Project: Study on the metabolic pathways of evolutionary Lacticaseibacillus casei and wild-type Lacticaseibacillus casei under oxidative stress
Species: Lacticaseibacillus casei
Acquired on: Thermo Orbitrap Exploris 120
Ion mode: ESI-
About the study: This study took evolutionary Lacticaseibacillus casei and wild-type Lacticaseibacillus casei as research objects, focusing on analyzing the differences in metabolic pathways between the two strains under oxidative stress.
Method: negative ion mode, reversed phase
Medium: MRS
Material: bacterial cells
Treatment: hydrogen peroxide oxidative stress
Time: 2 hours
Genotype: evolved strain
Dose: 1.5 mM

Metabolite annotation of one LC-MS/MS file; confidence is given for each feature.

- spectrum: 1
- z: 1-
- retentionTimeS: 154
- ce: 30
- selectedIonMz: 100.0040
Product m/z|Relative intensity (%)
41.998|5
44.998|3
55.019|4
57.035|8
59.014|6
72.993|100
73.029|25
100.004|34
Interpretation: Likely formula C3H3NO3 ([M-H]-, ion C3H2NO3-). Confidence 0.99.
Fragment ions: 100.004: precursor; 72.993: C2HO3- loss of HCN; 41.998: CNO- loss of C2H2O2
Candidates for C3H3NO3 [M-H]-, with the chance of each: 0.15 2-cyano-2-hydroxyacetic acid, N#CC(O)C(=O)O (in silico); 0.05 [C-]#[N+]C(O)C(=O)O (in silico); 0.80 something else

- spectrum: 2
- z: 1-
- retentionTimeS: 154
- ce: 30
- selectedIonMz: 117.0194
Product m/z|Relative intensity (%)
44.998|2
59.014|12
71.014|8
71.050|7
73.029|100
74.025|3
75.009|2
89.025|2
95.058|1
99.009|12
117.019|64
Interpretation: Ion formula C4H5O4-; adduct and structure open. Confidence 1.00.
Fragment ions: 117.019: precursor; 99.009: C4H3O3- loss of H2O; 73.029: C3H5O2- loss of CO2; 71.014: C3H3O2- loss of CH2O2; 59.014: C2H3O2- loss of C2H2O2

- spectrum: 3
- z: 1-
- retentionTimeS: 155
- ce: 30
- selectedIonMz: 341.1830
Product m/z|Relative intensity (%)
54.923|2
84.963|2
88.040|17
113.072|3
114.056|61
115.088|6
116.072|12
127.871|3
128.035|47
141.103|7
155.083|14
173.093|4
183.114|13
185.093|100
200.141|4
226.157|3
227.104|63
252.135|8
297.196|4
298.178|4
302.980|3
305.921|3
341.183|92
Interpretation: Likely formula C15H26N4O5 ([M-H]-, ion C15H25N4O5-). Likely class: Polypeptides. Confidence 0.97.
Fragment ions: 341.183: precursor; 252.135: C12H18N3O3- loss of C3H7NO2; 227.104: C10H15N2O4- loss of C5H10N2O; 185.093: C8H13N2O3- loss of C7H12N2O2; 183.114: C9H15N2O2- loss of C6H10N2O3; 155.083: C7H11N2O2- loss of C8H14N2O3; 141.103: C7H13N2O-; 128.035: C5H6NO3-; 116.072: C5H10NO2-; 115.088: C5H11N2O-; 114.056: C5H8NO2-; 88.040: C3H6NO2-
Candidates for C15H26N4O5 [M-H]-, with the chance of each: 0.19 CC(NC(=O)C1CCCN1C(=O)CNC(=O)C(N)C(C)C)C(=O)O (in silico); 0.81 something else

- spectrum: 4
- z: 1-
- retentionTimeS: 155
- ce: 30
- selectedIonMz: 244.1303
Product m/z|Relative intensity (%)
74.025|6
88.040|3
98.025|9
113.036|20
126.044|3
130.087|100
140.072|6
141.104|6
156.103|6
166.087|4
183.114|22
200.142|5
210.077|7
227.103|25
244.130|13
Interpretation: Ion formula C10H18N3O4-; adduct and structure open. Likely class: Carboxylic acids and derivatives. Confidence 1.00.
Fragment ions: 244.130: precursor; 227.103: C10H15N2O4- loss of NH3; 183.114: C9H15N2O2- loss of CH3NO2; 156.103: C8H14NO2- loss of C2H4N2O2; 141.104: C7H13N2O- loss of C3H5NO3; 140.072: C7H10NO2- loss of C3H8N2O2; 130.087: C6H12NO2- loss of C4H6N2O2; 113.036: C4H5N2O2- loss of C6H13NO2; 98.025: C4H4NO2- loss of C6H14N2O2; 74.025: C2H4NO2- loss of C8H14N2O2

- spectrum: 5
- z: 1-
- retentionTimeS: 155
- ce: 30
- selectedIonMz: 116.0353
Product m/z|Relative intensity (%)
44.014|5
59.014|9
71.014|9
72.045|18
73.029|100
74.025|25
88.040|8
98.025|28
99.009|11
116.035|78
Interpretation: Likely formula C4H7NO3 ([M-H]-, ion C4H6NO3-). Confidence 0.99.
Fragment ions: 116.035: precursor; 99.009: C4H3O3- loss of NH3; 98.025: C4H4NO2- loss of H2O; 88.040: C3H6NO2- loss of CO; 74.025: C2H4NO2- loss of C2H2O; 73.029: C3H5O2- loss of HNCO; 72.045: C3H6NO- loss of CO2; 71.014: C3H3O2- loss of CH3NO; 59.014: C2H3O2- loss of C2H3NO; 44.014: CH2NO- loss of C3H4O2
Candidates for C4H7NO3 [M-H]-, with the chance of each: 0.10 Succinamic acid, NC(=O)CCC(=O)O; 0.90 something else

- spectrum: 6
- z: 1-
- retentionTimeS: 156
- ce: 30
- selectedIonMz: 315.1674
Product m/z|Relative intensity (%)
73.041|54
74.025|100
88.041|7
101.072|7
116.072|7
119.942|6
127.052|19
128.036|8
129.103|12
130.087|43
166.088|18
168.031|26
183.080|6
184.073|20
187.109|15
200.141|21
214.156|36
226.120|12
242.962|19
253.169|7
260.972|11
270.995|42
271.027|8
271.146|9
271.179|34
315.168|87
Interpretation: Likely formula C13H24N4O5 ([M-H]-, ion C13H23N4O5-). Likely class: Polypeptides. Confidence 0.97.
Fragment ions: 315.168: precursor; 226.120: C10H16N3O3- loss of C3H7NO2; 214.156: C10H20N3O2- loss of C3H3NO3; 200.141: C9H18N3O2- loss of C4H5NO3; 187.109: C8H15N2O3- loss of C5H8N2O2; 184.073: C7H10N3O3- loss of C6H13NO2; 168.031: C7H6NO4- loss of C6H17N3O; 166.088: C9H12NO2- loss of C4H11N3O3; 130.087: C6H12NO2- loss of C7H11N3O3; 129.103: C6H13N2O- loss of C7H10N2O4; 128.036: C5H6NO3- loss of C8H17N3O2; 127.052: C5H7N2O2- loss of C8H16N2O3; 116.072: C5H10NO2- loss of C8H13N3O3; 101.072: C4H9N2O-; 88.041: C3H6NO2-; 74.025: C2H4NO2-; 73.041: C2H5N2O-

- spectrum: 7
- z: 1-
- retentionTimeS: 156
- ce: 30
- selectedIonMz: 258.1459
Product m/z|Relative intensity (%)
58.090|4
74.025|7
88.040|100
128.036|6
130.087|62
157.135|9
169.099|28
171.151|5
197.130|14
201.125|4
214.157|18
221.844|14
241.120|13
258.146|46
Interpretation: Ion formula C11H20N3O4-; adduct and structure open. Confidence 1.00.
Fragment ions: 258.146: precursor; 241.120: C11H17N2O4- loss of NH3; 214.157: C10H20N3O2- loss of CO2; 197.130: C10H17N2O2- loss of CH3NO2; 171.151: C9H19N2O- loss of C2HNO3; 169.099: C8H13N2O2- loss of C3H7NO2; 157.135: C8H17N2O- loss of C3H3NO3; 130.087: C6H12NO2- loss of C5H8N2O2; 128.036: C5H6NO3- loss of C6H14N2O; 88.040: C3H6NO2- loss of C8H14N2O2; 74.025: C2H4NO2- loss of C9H16N2O2

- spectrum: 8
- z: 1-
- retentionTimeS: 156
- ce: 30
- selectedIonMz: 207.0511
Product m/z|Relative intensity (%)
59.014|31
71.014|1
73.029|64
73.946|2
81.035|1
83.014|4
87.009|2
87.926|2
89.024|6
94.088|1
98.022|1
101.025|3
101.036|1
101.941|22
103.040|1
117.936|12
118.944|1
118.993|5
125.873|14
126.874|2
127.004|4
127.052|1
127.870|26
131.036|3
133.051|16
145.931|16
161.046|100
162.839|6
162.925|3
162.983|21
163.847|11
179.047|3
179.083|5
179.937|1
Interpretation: Ion formula C7H11O7-; adduct and structure open. Confidence 1.00.
Fragment ions: 161.046: C6H9O5- loss of CH2O2; 133.051: C5H9O4- loss of C2H2O3; 89.024: C3H5O3- loss of C4H6O4; 73.029: C3H5O2- loss of C4H6O5; 59.014: C2H3O2- loss of C5H8O5
